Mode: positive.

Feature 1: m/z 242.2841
over 30%:
242.2840 [C16H36N+ (precursor)]
5 to 30%:
57.0703 [C4H9+] / 71.0858 [C5H11+] / 130.1591 [C8H20N+] / 131.9742 / 159.9692 / 177.9797
up to 5%:
62.0850 / 80.0870 / 115.9793 / 130.0163 / 149.0953 / 149.9846 / 156.9412 / 178.9750 / 223.9493
Call: Composition C16H36N+; not identified further. Likely class: Organonitrogen compounds. Confidence 1.00. Retention time: 616 s.

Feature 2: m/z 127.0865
over 30%:
59.0607 [C2H7N2+ loss of C4H4O] / 85.0759 [C4H9N2+ loss of C2H2O] / 109.0759 [C6H9N2+ loss of H2O] / 127.0864 [C6H11N2O+ (precursor)]
5 to 30%:
58.0656 [C3H8N+ loss of C3H3NO] / 60.0448 [C2H6NO+ loss of C4H5N] / 67.9351 / 68.0496 [C4H6N+ loss of C2H5NO] / 69.0338 [C4H5O+ loss of C2H6N2] / 81.0450 [C4H5N2+ loss of C2H6O] / 82.0651 [C5H8N+ loss of CH3NO] / 84.9597 / 85.0398 [C3H5N2O+ loss of C3H6] / 86.0601 [C4H8NO+ loss of C2H3N] / 86.0965 / 99.0916 [C5H11N2+ loss of CO] / 100.0756 [C5H10NO+ loss of HCN] / 110.0601 [C6H8NO+ loss of NH3]
Call: Composition C6H11N2O+; not identified further. Confidence 1.00. Retention time: 624 s.

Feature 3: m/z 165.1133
over 30%:
83.0604 [C4H7N2+ loss of C4H6N2] / 124.0868 [C6H10N3+ loss of C2H3N] / 148.0869 [C8H10N3+ loss of NH3] / 165.1137 [C8H13N4+ (precursor)]
5 to 30%:
59.0608 [C2H7N2+] / 107.0604 [C6H7N2+ loss of C2H6N2] / 115.9641 / 123.0915 [C7H11N2+ loss of CH2N2] / 125.0711 / 125.0821 [C5H9N4+ loss of C3H4] / 142.9668 / 149.0708 / 149.0824 [C7H9N4+ loss of CH4]
up to 5%:
82.0651 / 113.9637 / 120.0811 / 147.0444 / 147.0911
Call: Composition C8H13N4+; not identified further. Confidence 1.00. Retention time: 627 s.

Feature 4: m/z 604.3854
over 30%:
87.0441 [C4H7O2+] / 177.1274 [C12H17O+] / 207.1021 [C12H15O3+] / 263.1640 [C16H23O3+]
5 to 30%:
89.0596 / 121.0646 [C8H9O+] / 163.0753 [C10H11O2+]
up to 5%:
126.0402
Call: Cc1cc(CCC(=O)OCCOCCOCCOC(=O)CCc2cc(C)c(O)c(C(C)(C)C)c2)cc(C(C)(C)C)c1O or a close isomer (C34H50O8, [M+NH4]+). Likely class: Benzene and substituted derivatives. Confidence 0.93. Retention time: 627 s.
Structure candidates for C34H50O8 [M+NH4]+, most likely first: Cc1cc(CCC(=O)OCCOCCOCCOC(=O)CCc2cc(C)c(O)c(C(C)(C)C)c2)cc(C(C)(C)C)c1O 0.42; other 0.58

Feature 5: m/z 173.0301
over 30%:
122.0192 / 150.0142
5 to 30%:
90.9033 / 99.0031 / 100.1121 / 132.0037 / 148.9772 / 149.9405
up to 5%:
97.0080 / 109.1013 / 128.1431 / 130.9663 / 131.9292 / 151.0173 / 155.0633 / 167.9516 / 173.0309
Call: No confident match or formula. Retention time: 628 s.

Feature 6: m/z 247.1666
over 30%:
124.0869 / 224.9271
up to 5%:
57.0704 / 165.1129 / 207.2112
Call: No confident match or formula. Retention time: 628 s.

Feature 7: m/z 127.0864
over 30%:
59.0608 [C2H7N2+ loss of C4H4O] / 85.0761 [C4H9N2+ loss of C2H2O] / 127.0867 [C6H11N2O+ (precursor)]
5 to 30%:
58.0656 [C3H8N+ loss of C3H3NO] / 60.0448 [C2H6NO+ loss of C4H5N] / 68.0498 [C4H6N+ loss of C2H5NO] / 69.0338 [C4H5O+ loss of C2H6N2] / 69.0704 [C5H9+ loss of CH2N2O] / 81.0449 [C4H5N2+ loss of C2H6O] / 82.0654 [C5H8N+ loss of CH3NO] / 84.0446 [C4H6NO+ loss of C2H5N] / 84.0810 [C5H10N+ loss of HNCO] / 85.0397 [C3H5N2O+ loss of C3H6] / 85.0512 / 86.0600 [C4H8NO+ loss of C2H3N] / 99.0917 [C5H11N2+ loss of CO] / 109.0761 [C6H9N2+ loss of H2O] / 110.0601 [C6H8NO+ loss of NH3]
Call: Composition C6H11N2O+; not identified further. Confidence 1.00. Retention time: 639 s.

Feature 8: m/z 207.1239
over 30%:
165.1135 [C8H13N4+ loss of C2H2O] / 207.1244 [C10H15N4O+ (precursor)]
5 to 30%:
83.0606 [C4H7N2+] / 115.9642 / 124.0870 [C6H10N3+ loss of C4H5NO] / 133.9747 / 148.0865 [C8H10N3+ loss of C2H5NO] / 149.0708 [C8H9N2O+ loss of C2H6N2] / 166.0975 [C8H12N3O+ loss of C2H3N] / 190.0975 [C10H12N3O+ loss of NH3]
up to 5%:
84.9596 / 121.0762 / 125.0712 / 138.0012 / 149.0818 / 164.1183 / 183.9258 / 184.0013
Call: Composition C10H15N4O+; not identified further. Confidence 0.95. Retention time: 642 s.

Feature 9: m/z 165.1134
over 30%:
83.0605 [C4H7N2+ loss of C4H6N2] / 124.0870 [C6H10N3+ loss of C2H3N] / 148.0868 [C8H10N3+ loss of NH3] / 165.1133 [C8H13N4+ (precursor)]
5 to 30%:
59.0609 [C2H7N2+] / 107.0603 [C6H7N2+ loss of C2H6N2] / 123.0917 [C7H11N2+ loss of CH2N2] / 125.0708 / 125.0819 [C5H9N4+ loss of C3H4]
up to 5%:
66.0342 / 67.0295 / 82.0653 / 84.0442 / 122.0708 / 123.0663 / 147.0915 / 149.0708 / 149.0821 [C7H9N4+ loss of CH4]
Call: Composition C8H13N4+; not identified further. Confidence 1.00. Retention time: 643 s.

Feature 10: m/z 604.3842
over 30%:
87.0441 [C4H7O2+] / 177.1274 [C12H17O+] / 207.1017 [C12H15O3+] / 263.1639 [C16H23O3+]
5 to 30%:
121.0648 [C8H9O+] / 163.0752 [C10H11O2+] / 178.1309 / 219.1380 [C14H19O2+]
up to 5%:
208.1048 / 264.1668 / 475.2345
Call: Cc1cc(CCC(=O)OCCOCCOCCOC(=O)CCc2cc(C)c(O)c(C(C)(C)C)c2)cc(C(C)(C)C)c1O or a close isomer (C34H50O8, [M+NH4]+). Likely class: Benzene and substituted derivatives. Confidence 0.94. Retention time: 643 s.
Structure candidates for C34H50O8 [M+NH4]+, most likely first: Cc1cc(CCC(=O)OCCOCCOCCOC(=O)CCc2cc(C)c(O)c(C(C)(C)C)c2)cc(C(C)(C)C)c1O 0.43; other 0.57

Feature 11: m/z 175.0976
over 30%:
175.0981 [C9H11N4+ (precursor)]
5 to 30%:
107.9670 / 134.0715 [C7H8N3+ loss of C2H3N] / 158.0715 [C9H8N3+ loss of NH3]
up to 5%:
71.9939 / 107.0601 [C6H7N2+ loss of C3H4N2] / 132.0810 / 134.0963 / 146.0962 / 148.0872 [C8H10N3+ loss of HCN] / 151.9398
Call: Composition C9H11N4+; not identified further. Confidence 1.00. Retention time: 643 s.

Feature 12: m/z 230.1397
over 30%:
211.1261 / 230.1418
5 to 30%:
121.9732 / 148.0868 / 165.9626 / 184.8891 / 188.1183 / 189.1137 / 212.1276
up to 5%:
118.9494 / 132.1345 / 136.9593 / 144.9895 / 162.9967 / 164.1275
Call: Not annotated. Retention time: 645 s.

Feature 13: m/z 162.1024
over 30%:
162.1026 [C9H12N3+ (precursor)]
5 to 30%:
122.0715 [C6H8N3+ loss of C3H4]
up to 5%:
64.9604 / 81.0448 [C4H5N2+ loss of C5H7N] / 94.0653 [C6H8N+ loss of C3H4N2] / 95.0603 [C5H7N2+ loss of C4H5N] / 98.9134 / 98.9426 / 105.0335 / 120.0562 [C6H6N3+ loss of C3H6] / 121.0502 / 121.0759 [C7H9N2+ loss of C2H3N] / 123.0791 [C6H9N3+•] / 135.0918 [C8H11N2+ loss of HCN] / 136.0861 [C7H10N3+ loss of C2H2] / 140.0819 / 146.0709 [C8H8N3+ loss of CH4] / 147.0787 [C8H9N3+•]
Call: Composition C9H12N3+; not identified further. Confidence 0.92. Retention time: 647 s.

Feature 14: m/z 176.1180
over 30%:
176.1180 [C10H14N3+ (precursor)]
5 to 30%:
107.9665 / 134.0710 [C7H8N3+ loss of C3H6] / 135.0662 / 135.0916 [C8H11N2+ loss of C2H3N] / 136.0867 [C7H10N3+ loss of C3H4]
up to 5%:
94.0651 [C6H8N+ loss of C4H6N2] / 133.0755 [C8H9N2+ loss of C2H5N] / 135.0552 / 136.0610 / 136.0991 [C8H12N2+•] / 148.0868 [C8H10N3+ loss of C2H4] / 149.0816 / 149.1073 [C9H13N2+ loss of HCN] / 158.0714 / 159.0669 / 159.0916 [C10H11N2+ loss of NH3]
Call: Composition C10H14N3+; not identified further. Confidence 0.99. Retention time: 647 s.

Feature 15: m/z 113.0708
over 30%:
69.0450 [C3H5N2+ loss of C2H4O] / 113.0709 [C5H9N2O+ (precursor)]
5 to 30%:
59.0608 [C2H7N2+ loss of C3H2O] / 96.0808
up to 5%:
55.0183 [C3H3O+ loss of C2H6N2] / 55.0547 / 68.0498 [C4H6N+ loss of CH3NO] / 70.0653 [C4H8N+ loss of HNCO] / 71.0607 [C3H7N2+ loss of C2H2O] / 72.0447 [C3H6NO+ loss of C2H3N] / 72.0810 / 79.0546 / 83.0607 [C4H7N2+ loss of CH2O] / 86.0603 [C4H8NO+ loss of HCN] / 89.0020 / 95.0603 [C5H7N2+ loss of H2O] / 96.0443 [C5H6NO+ loss of NH3] / 98.0073
Call: Likely formula C5H8N2O ([M+H]+, ion C5H9N2O+). Confidence 0.87. Retention time: 648 s.

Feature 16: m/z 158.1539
over 30%:
90.9766 / 102.0914 [C5H12NO+ loss of C4H8] / 158.1540 [C9H20NO+ (precursor)]
5 to 30%:
57.0703 [C4H9+]
up to 5%:
59.0607 / 64.9778 / 99.0552 / 116.1070 / 117.0656 / 135.9816
Call: Likely formula C9H19NO ([M+H]+, ion C9H20NO+). Confidence 0.99. Retention time: 648 s.

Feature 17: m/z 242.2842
over 30%:
57.0704 [C4H9+] / 71.0859 [C5H11+] / 242.2843 [C16H36N+ (precursor)]
5 to 30%:
85.1013 [C6H13+] / 103.8515 / 115.0490 / 174.0191 / 189.7901 / 201.1137
Call: Composition C16H36N+; not identified further. Likely class: Organonitrogen compounds. Confidence 1.00. Retention time: 648 s.

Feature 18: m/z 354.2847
over 30%:
103.0753 [C5H11O2+]
5 to 30%:
59.0496 [C3H7O+] / 74.0603 / 87.0440 [C4H7O2+]
up to 5%:
57.0704 [C4H9+] / 64.9228 / 84.0422 / 101.0962 [C6H13O+] / 172.8541 / 243.2664
Call: Likely formula C17H36O6 ([M+NH4]+, ion C17H40NO6+). Likely class: Organooxygen compounds. Confidence 0.92. Retention time: 649 s.
Structure candidates for C17H36O6 [M+NH4]+, most likely first: CCCCOCCOCCOCOCCOCCOCCCC 0.24; other 0.76

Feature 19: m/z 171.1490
over 30%:
100.1121 [C6H14N+ loss of C3H5NO] / 171.1493 [C9H19N2O+ (precursor)]
5 to 30%:
59.0608 [C2H7N2+] / 62.9821 / 72.0446 [C3H6NO+ loss of C6H13N] / 83.0857 [C6H11+ loss of C3H8N2O] / 89.0709 [C3H9N2O+ loss of C6H10] / 130.0609
up to 5%:
55.0547 / 70.0654 / 72.0811 / 101.0709 / 101.1155 / 112.0757 / 128.1435 / 129.1021 / 129.9872
Call: Likely formula C9H18N2O ([M+H]+, ion C9H19N2O+). Confidence 0.92. Retention time: 652 s.

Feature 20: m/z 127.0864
over 30%:
59.0608 [C2H7N2+ loss of C4H4O] / 85.0761 [C4H9N2+ loss of C2H2O] / 127.0867 [C6H11N2O+ (precursor)]
5 to 30%:
58.0656 [C3H8N+ loss of C3H3NO] / 60.0448 [C2H6NO+ loss of C4H5N] / 68.0498 [C4H6N+ loss of C2H5NO] / 69.0338 [C4H5O+ loss of C2H6N2] / 69.0703 [C5H9+ loss of CH2N2O] / 81.0449 [C4H5N2+ loss of C2H6O] / 82.0654 [C5H8N+ loss of CH3NO] / 84.0446 [C4H6NO+ loss of C2H5N] / 84.0809 [C5H10N+ loss of HNCO] / 85.0398 [C3H5N2O+ loss of C3H6] / 86.0601 [C4H8NO+ loss of C2H3N] / 99.0917 [C5H11N2+ loss of CO] / 109.0762 [C6H9N2+ loss of H2O] / 110.0600 [C6H8NO+ loss of NH3]
up to 5%:
85.0511
Call: Composition C6H11N2O+; not identified further. Confidence 1.00. Retention time: 655 s.

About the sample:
Instrument: Q Exactive
Sample: method: Kinetex 1.3 um C18; run type: blank
Title: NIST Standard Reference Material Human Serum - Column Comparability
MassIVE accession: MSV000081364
